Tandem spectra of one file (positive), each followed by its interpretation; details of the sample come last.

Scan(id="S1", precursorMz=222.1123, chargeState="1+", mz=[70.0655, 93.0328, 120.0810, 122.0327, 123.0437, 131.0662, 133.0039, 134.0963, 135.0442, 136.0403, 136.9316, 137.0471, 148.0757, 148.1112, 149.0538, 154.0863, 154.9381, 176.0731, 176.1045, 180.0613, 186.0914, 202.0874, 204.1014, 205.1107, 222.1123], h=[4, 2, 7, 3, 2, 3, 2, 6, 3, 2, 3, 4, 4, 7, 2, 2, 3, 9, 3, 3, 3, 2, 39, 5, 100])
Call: The ion is C12H16NO3+. Estimated probability 0.97. Elutes at 20 s.
Peaks:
70.0655 C4H8N+ (C8H8O3 lost)
93.0328 C6H5O+ (C6H11NO2 lost)
120.0810 C8H10N+ (C4H6O3 lost)
123.0437 C7H7O2+ (C5H9NO lost)
134.0963 C9H12N+ (C3H4O3 lost)
135.0442 C8H7O2+ (C4H9NO lost)
148.0757 C9H10NO+ (C3H6O2 lost)
148.1112 C10H14N+ (C2H2O3 lost)
154.0863 C8H12NO2+ (C4H4O lost)
186.0914 C12H12NO+ (2 H2O lost)
204.1014 C12H14NO2+ (H2O lost)
205.1107 C12H15NO2+•
222.1123 precursor

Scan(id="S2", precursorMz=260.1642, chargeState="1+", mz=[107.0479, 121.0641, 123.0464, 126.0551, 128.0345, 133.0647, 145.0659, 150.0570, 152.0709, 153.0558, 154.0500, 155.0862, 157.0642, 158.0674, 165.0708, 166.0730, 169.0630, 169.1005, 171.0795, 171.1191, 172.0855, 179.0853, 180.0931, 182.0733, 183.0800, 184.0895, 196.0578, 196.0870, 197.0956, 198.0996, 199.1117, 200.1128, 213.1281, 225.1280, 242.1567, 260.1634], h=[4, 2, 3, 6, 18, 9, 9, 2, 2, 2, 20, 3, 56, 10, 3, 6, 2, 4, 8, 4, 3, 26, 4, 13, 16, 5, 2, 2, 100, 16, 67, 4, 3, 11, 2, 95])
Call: The ion is C16H22NO2+. Class: Morphinans. Estimated probability 1.00. Elutes at 22 s.
Peaks:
126.0551 C6H8NO2+ (C10H14 lost)
133.0647 C9H9O+ (C7H13NO lost)
157.0642 C11H9O+ (C5H13NO lost)
171.0795 C12H11O+ (C4H11NO lost)
179.0853 C14H11+ (C2H11NO2 lost)
182.0733 C13H10O+•
183.0800 C13H11O+ (C3H11NO lost)
197.0956 C14H13O+ (C2H9NO lost)
199.1117 C14H15O+ (C2H7NO lost)
225.1280 C16H17O+ (H2O + NH3 lost)
260.1634 precursor

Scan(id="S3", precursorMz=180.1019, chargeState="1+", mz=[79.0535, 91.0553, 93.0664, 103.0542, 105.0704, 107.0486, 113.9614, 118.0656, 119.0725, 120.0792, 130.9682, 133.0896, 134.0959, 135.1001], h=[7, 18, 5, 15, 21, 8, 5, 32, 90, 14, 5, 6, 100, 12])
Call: C10H14NO2+; most likely C10H13NO2 as [M+H]+. No structure assigned. Estimated probability 0.99. Elutes at 35 s.
Peaks:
79.0535 C6H7+ (C4H7NO2 lost)
103.0542 C8H7+ (C2H7NO2 lost)
105.0704 C8H9+ (C2H5NO2 lost)
107.0486 C7H7O+ (C3H7NO lost)
118.0656 C8H8N+ (C2H6O2 lost)
119.0725 C8H9N+•
134.0959 C9H12N+ (CH2O2 lost)
Chance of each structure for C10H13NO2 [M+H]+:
0.47 N-Methylphenylalanine, CNC(Cc1ccccc1)C(=O)O
0.53 none of these

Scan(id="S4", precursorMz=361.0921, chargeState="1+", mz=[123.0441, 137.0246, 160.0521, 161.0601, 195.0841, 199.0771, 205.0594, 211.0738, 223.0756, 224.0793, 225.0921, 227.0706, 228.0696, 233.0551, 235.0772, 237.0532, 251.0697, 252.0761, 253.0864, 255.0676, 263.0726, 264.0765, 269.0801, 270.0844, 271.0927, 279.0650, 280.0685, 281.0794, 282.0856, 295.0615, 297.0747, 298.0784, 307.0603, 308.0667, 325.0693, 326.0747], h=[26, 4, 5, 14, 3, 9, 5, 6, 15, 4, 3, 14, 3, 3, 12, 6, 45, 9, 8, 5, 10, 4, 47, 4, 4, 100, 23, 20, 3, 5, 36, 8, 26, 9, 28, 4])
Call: C18H17O8+; most likely C18H16O8 as [M+H]+. No structure assigned. Estimated probability 0.99. Elutes at 48 s.
Peaks:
123.0441 C7H7O2+
161.0601 C10H9O2+
223.0756 C15H11O2+ (C3H6O6 lost)
227.0706 C14H11O3+ (C4H6O5 lost)
251.0697 C16H11O3+ (C2H6O5 lost)
253.0864 C16H13O3+ (C2H4O5 lost)
269.0801 C16H13O4+ (C2H4O4 lost)
279.0650 C17H11O4+ (CH6O4 lost)
281.0794 C17H13O4+ (CH4O4 lost)
295.0615 C17H11O5+ (CH6O3 lost)
297.0747 C17H13O5+ (CH2O2 + H2O lost)
307.0603 C18H11O5+ (3 H2O lost)
325.0693 C18H13O6+ (2 H2O lost)

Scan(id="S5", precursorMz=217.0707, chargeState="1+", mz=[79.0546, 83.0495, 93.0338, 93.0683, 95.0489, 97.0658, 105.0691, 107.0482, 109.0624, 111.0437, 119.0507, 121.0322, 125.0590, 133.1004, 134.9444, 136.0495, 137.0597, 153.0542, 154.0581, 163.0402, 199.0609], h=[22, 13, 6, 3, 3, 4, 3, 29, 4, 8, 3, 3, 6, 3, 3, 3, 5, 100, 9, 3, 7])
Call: C9H13O6+; most likely C9H12O6 as [M+H]+. No structure assigned. Estimated probability 0.90. Elutes at 65 s.
Peaks:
79.0546 C6H7+ (C3H6O6 lost)
83.0495 C5H7O+ (C4H6O5 lost)
93.0338 C6H5O+ (C3H8O5 lost)
107.0482 C7H7O+ (C2H6O5 lost)
111.0437 C6H7O2+ (C3H6O4 lost)
125.0590 C7H9O2+ (C2H4O4 lost)
137.0597 C8H9O2+ (CH4O4 lost)
153.0542 C8H9O3+ (CH2O2 + H2O lost)
199.0609 C9H11O5+ (H2O lost)

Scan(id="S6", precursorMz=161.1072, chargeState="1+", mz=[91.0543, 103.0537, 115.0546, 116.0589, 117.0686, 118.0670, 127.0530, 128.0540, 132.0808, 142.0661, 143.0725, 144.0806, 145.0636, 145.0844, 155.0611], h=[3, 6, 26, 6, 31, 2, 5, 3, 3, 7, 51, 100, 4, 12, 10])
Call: The ion is C10H13N2+. Class: Indoles and derivatives. Estimated probability 1.00. Elutes at 82 s.
Peaks:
103.0537 C8H7+ (C2H6N2 lost)
115.0546 C9H7+ (CH6N2 lost)
143.0725 C10H9N+•
144.0806 C10H10N+ (NH3 lost)

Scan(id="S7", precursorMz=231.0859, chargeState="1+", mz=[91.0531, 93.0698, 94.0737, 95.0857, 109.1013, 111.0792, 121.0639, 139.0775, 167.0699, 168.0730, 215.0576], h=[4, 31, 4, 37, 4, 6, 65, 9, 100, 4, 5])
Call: C10H15O6+; most likely C10H14O6 as [M+H]+. No structure assigned. Class: Carboxylic acids and derivatives. Estimated probability 0.98. Elutes at 84 s.
Peaks:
93.0698 C7H9+ (C3H6O6 lost)
95.0857 C7H11+ (C3H4O6 lost)
109.1013 C8H13+ (C2H2O6 lost)
121.0639 C8H9O+ (C2H6O5 lost)
167.0699 C9H11O3+ (CH2O2 + H2O lost)
Chance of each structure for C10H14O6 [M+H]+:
0.06 cycloheptane-1,2,3-tricarboxylic acid, O=C(O)C1CCCCC(C(=O)O)C1C(=O)O
0.04 5-methylcyclohexane-1,2,4-tricarboxylic acid, CC1CC(C(=O)O)C(C(=O)O)CC1C(=O)O
0.04 4-methylcyclohexane-1,2,4-tricarboxylic acid, CC1(C(=O)O)CCC(C(=O)O)C(C(=O)O)C1
0.86 none of these

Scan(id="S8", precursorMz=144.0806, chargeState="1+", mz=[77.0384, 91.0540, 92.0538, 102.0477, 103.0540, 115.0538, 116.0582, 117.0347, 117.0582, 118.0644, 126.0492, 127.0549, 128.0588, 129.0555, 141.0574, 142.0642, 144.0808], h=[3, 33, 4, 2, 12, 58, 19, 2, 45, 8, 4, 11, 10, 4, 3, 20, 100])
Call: The ion is C10H10N+. Class: Indoles and derivatives. Estimated probability 1.00. Elutes at 86 s.
Peaks:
77.0384 C6H5+ (C4H5N lost)
91.0540 C7H7+ (C3H3N lost)
103.0540 C8H7+ (C2H3N lost)
115.0538 C9H7+ (CH3N lost)
117.0582 C8H7N+•
127.0549 C10H7+ (NH3 lost)
144.0808 precursor

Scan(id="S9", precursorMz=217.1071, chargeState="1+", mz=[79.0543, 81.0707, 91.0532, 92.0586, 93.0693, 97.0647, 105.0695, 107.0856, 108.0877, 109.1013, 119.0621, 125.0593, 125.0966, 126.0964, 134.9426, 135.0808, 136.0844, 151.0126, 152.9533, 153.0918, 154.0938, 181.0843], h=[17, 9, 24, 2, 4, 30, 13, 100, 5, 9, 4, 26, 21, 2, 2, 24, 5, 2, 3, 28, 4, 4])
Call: C10H17O5+; most likely C10H16O5 as [M+H]+. No structure assigned. Estimated probability 0.96. Elutes at 90 s.
Peaks:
79.0543 C6H7+ (C4H10O5 lost)
81.0707 C6H9+ (C4H8O5 lost)
97.0647 C6H9O+ (C4H8O4 lost)
105.0695 C8H9+ (C2H8O5 lost)
107.0856 C8H11+ (C2H6O5 lost)
109.1013 C8H13+ (C2H4O5 lost)
125.0593 C7H9O2+ (C3H8O3 lost)
125.0966 C8H13O+ (C2H4O4 lost)
135.0808 C9H11O+ (CH6O4 lost)
153.0918 C9H13O2+ (CH2O2 + H2O lost)

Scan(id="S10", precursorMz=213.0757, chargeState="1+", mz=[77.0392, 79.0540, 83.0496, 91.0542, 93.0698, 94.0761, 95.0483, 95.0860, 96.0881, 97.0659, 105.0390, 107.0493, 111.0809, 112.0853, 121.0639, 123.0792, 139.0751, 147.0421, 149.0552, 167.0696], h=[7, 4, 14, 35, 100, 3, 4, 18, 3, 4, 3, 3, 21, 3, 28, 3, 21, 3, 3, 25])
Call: C10H13O5+; most likely C10H12O5 as [M+H]+. No structure assigned. Estimated probability 0.85. Elutes at 137 s.
Peaks:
77.0392 C6H5+ (C4H8O5 lost)
83.0496 C5H7O+ (C5H6O4 lost)
91.0542 C7H7+ (C3H6O5 lost)
93.0698 C7H9+ (C3H4O5 lost)
95.0860 C7H11+ (C3H2O5 lost)
111.0809 C7H11O+ (C3H2O4 lost)
121.0639 C8H9O+ (C2H4O4 lost)
139.0751 C8H11O2+ (C2H2O3 lost)
167.0696 C9H11O3+ (CH2O2 lost)

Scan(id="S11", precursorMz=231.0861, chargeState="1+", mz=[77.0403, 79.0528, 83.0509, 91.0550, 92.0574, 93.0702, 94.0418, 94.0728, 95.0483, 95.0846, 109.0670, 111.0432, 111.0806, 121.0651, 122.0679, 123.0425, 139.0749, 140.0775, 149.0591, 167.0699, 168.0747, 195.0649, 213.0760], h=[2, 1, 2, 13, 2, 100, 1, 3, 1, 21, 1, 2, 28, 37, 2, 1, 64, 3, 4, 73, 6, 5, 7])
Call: C10H15O6+; most likely C10H14O6 as [M+H]+. No structure assigned. Class: Carboxylic acids and derivatives. Estimated probability 0.98. Elutes at 138 s.
Peaks:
91.0550 C7H7+ (C3H8O6 lost)
93.0702 C7H9+ (C3H6O6 lost)
95.0846 C7H11+ (C3H4O6 lost)
111.0806 C7H11O+ (C3H4O5 lost)
121.0651 C8H9O+ (C2H6O5 lost)
139.0749 C8H11O2+ (C2H4O4 lost)
149.0591 C9H9O2+ (CH6O4 lost)
167.0699 C9H11O3+ (CH2O2 + H2O lost)
195.0649 C10H11O4+ (2 H2O lost)
213.0760 C10H13O5+ (H2O lost)
Chance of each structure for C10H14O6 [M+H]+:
0.06 cycloheptane-1,2,3-tricarboxylic acid, O=C(O)C1CCCCC(C(=O)O)C1C(=O)O
0.04 5-methylcyclohexane-1,2,4-tricarboxylic acid, CC1CC(C(=O)O)C(C(=O)O)CC1C(=O)O
0.04 4-methylcyclohexane-1,2,4-tricarboxylic acid, CC1(C(=O)O)CCC(C(=O)O)C(C(=O)O)C1
0.86 none of these

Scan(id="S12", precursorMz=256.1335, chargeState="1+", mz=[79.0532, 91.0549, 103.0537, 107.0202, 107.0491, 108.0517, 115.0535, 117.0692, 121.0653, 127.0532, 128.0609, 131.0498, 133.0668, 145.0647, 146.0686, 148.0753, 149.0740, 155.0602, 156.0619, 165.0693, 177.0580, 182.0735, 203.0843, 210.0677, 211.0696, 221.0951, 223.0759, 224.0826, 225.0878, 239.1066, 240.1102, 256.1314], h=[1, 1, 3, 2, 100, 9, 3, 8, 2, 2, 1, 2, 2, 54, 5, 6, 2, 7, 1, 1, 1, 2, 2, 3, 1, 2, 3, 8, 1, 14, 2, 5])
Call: The ion is C16H18NO2+. Class: Isoquinolines and derivatives. Estimated probability 1.00. Elutes at 152 s.
Peaks:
107.0491 C7H7O+ (C9H11NO lost)
117.0692 C9H9+ (C7H9NO2 lost)
145.0647 C10H9O+ (C6H9NO lost)
148.0753 C9H10NO+ (C7H8O lost)
239.1066 C16H15O2+ (NH3 lost)
256.1314 precursor

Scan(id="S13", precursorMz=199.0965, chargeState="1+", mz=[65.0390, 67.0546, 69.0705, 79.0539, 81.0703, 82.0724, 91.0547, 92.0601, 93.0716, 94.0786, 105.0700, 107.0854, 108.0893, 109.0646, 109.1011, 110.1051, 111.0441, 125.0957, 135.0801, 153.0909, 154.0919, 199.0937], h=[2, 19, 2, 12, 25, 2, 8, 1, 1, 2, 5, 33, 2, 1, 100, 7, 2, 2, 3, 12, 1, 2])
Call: The ion is C10H15O4+. Estimated probability 1.00. Elutes at 164 s.
Peaks:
67.0546 C5H7+ (C5H8O4 lost)
79.0539 C6H7+ (C4H8O4 lost)
81.0703 C6H9+ (C4H6O4 lost)
91.0547 C7H7+ (C3H8O4 lost)
105.0700 C8H9+ (C2H6O4 lost)
107.0854 C8H11+ (C2H4O4 lost)
109.1011 C8H13+ (C2H2O4 lost)
153.0909 C9H13O2+ (CH2O2 lost)

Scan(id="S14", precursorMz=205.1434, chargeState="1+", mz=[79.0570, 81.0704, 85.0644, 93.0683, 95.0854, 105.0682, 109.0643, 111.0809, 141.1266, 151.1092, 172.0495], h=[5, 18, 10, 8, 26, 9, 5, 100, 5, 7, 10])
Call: The ion is C10H21O4+. Estimated probability 0.98. Elutes at 167 s.
Peaks:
81.0704 C6H9+ (C4H12O4 lost)
85.0644 C5H9O+ (C5H12O3 lost)
95.0854 C7H11+ (C3H10O4 lost)
109.0643 C7H9O+ (C3H12O3 lost)
111.0809 C7H11O+ (C3H10O3 lost)
141.1266 C9H17O+ (CH2O2 + H2O lost)
Chance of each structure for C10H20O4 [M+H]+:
0.07 p-Menthane-1,2,8,9-tetrol, CC1(O)CCC(C(C)(O)CO)CC1O
0.04 CC(CO)C1CCC(C)(C(O)CO)O1 (in silico)
0.89 none of these

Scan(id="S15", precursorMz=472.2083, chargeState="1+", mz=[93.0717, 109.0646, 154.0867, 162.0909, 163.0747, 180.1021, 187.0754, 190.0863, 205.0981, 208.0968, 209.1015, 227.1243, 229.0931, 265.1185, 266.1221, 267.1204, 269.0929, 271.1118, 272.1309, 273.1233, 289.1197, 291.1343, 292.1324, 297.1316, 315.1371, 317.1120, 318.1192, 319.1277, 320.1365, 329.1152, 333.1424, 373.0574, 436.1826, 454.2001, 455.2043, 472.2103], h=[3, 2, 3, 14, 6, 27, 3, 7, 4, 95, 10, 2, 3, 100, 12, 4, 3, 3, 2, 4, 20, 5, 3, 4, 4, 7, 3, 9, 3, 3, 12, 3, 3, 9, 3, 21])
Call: The ion is C24H30N3O7+. Estimated probability 0.94. Elutes at 178 s.
Peaks:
162.0909 C10H12NO+
163.0747 C10H11O2+
180.1021 C10H14NO2+
190.0863 C11H12NO2+
208.0968 C11H14NO3+
265.1185 C13H17N2O4+
273.1233 C15H17N2O3+ (C9H13NO4 lost)
289.1197 C15H17N2O4+ (C9H13NO3 lost)
291.1343 C15H19N2O4+ (C9H11NO3 lost)
315.1371 C22H19O2+ (C2H11N3O5 lost)
317.1120 C16H17N2O5+ (C8H13NO2 lost)
319.1277 C16H19N2O5+ (C8H11NO2 lost)
472.2103 precursor

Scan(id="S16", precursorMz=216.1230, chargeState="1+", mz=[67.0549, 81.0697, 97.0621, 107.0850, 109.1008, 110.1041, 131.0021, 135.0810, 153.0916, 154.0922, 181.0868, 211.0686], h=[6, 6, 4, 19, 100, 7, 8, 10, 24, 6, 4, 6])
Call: C10H18NO4+; most likely C10H14O4 as [M+NH4]+. No structure assigned. Estimated probability 0.99. Elutes at 184 s.
Peaks:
67.0549 C5H7+ (C5H11NO4 lost)
81.0697 C6H9+ (C4H9NO4 lost)
107.0850 C8H11+ (C2H7NO4 lost)
109.1008 C8H13+ (C2H5NO4 lost)
135.0810 C9H11O+ (CH7NO3 lost)
153.0916 C9H13O2+ (CH5NO2 lost)
181.0868 C10H13O3+ (H2O + NH3 lost)
Chance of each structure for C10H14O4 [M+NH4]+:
0.27 Camphanic acid, CC12CCC(C(=O)O)(OC1=O)C2(C)C
0.11 CC1CC2(C)CC(C(=O)O2)C1C(=O)O
0.04 3,3,8-trimethyl-2,7-dioxaspiro[4.4]nonane-1,6-dione, CC1CC2(CC(C)(C)OC2=O)C(=O)O1
0.58 none of these

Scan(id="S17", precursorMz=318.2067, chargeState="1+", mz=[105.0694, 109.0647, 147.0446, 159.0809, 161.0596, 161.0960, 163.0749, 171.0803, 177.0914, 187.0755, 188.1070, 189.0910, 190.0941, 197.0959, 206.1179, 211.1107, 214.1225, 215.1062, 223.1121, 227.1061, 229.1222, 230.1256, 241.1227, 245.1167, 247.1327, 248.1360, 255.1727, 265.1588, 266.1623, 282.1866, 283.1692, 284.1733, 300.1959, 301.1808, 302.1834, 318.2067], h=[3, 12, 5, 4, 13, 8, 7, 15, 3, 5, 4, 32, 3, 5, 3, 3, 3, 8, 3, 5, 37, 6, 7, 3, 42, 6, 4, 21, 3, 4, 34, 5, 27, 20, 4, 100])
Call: The ion is C19H28NO3+. Estimated probability 0.98. Elutes at 191 s.
Peaks:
105.0694 C8H9+
109.0647 C7H9O+
147.0446 C9H7O2+ (C10H21NO lost)
159.0809 C11H11O+ (C8H17NO2 lost)
161.0596 C10H9O2+ (C9H19NO lost)
161.0960 C11H13O+ (C8H15NO2 lost)
163.0749 C10H11O2+ (C9H17NO lost)
171.0803 C12H11O+ (C7H17NO2 lost)
177.0914 C11H13O2+ (C8H15NO lost)
187.0755 C12H11O2+ (C7H17NO lost)
188.1070 C12H14NO+ (C7H14O2 lost)
189.0910 C12H13O2+ (C7H15NO lost)
206.1179 C12H16NO2+ (C7H12O lost)
214.1225 C14H16NO+ (C5H12O2 lost)
215.1062 C14H15O2+ (C5H13NO lost)
223.1121 C16H15O+ (C3H13NO2 lost)
229.1222 C15H17O2+ (C4H11NO lost)
241.1227 C16H17O2+ (C3H11NO lost)
245.1167 C15H17O3+ (C4H11N lost)
247.1327 C15H19O3+ (C4H9N lost)
265.1588 C19H21O+ (2 H2O + NH3 lost)
282.1866 C19H24NO+ (2 H2O lost)
283.1692 C19H23O2+ (H2O + NH3 lost)
300.1959 C19H26NO2+ (H2O lost)
301.1808 C19H25O3+ (NH3 lost)
318.2067 precursor

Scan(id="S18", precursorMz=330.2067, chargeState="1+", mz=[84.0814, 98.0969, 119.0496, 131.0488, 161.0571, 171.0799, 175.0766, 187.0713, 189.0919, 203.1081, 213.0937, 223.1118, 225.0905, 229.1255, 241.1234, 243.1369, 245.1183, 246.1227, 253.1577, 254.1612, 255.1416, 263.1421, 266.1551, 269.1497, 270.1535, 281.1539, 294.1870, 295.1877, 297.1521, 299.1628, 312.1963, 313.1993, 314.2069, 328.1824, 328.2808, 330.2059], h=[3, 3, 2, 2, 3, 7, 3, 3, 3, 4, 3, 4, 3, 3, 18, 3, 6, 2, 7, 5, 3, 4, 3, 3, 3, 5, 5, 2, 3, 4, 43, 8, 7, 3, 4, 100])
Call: The ion is C20H28NO3+. Estimated probability 0.93. Elutes at 208 s.
Peaks:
84.0814 C5H10N+
98.0969 C6H12N+
119.0496 C8H7O+
131.0488 C9H7O+ (C11H21NO2 lost)
171.0799 C12H11O+ (C8H17NO2 lost)
189.0919 C12H13O2+ (C8H15NO lost)
241.1234 C16H17O2+ (C4H11NO lost)
243.1369 C16H19O2+ (C4H9NO lost)
245.1183 C15H17O3+ (C5H11N lost)
253.1577 C18H21O+ (C2H7NO2 lost)
263.1421 C19H19O+ (CH9NO2 lost)
266.1551 C18H20NO+ (C2H8O2 lost)
281.1539 C19H21O2+ (CH7NO lost)
299.1628 C19H23O3+ (CH5N lost)
312.1963 C20H26NO2+ (H2O lost)
330.2059 precursor
Chance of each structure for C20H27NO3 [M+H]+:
0.14 Hetisine, C=C1CC23CC4C5C6(C)CC(O)CC57C(C2C(O)C1C(O)C37)N4C6
0.04 Tanwusine, C=C1C2CC3C4N5CC6(C)CC(O)CC47C6C5CC3(C1O)C7C2O
0.82 none of these

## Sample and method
Organism: Ceratotherium simum simum
Instrument: maXis
Preparation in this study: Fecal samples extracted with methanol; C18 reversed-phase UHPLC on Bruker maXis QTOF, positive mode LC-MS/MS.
Material: feces
Extract: methanol
Method: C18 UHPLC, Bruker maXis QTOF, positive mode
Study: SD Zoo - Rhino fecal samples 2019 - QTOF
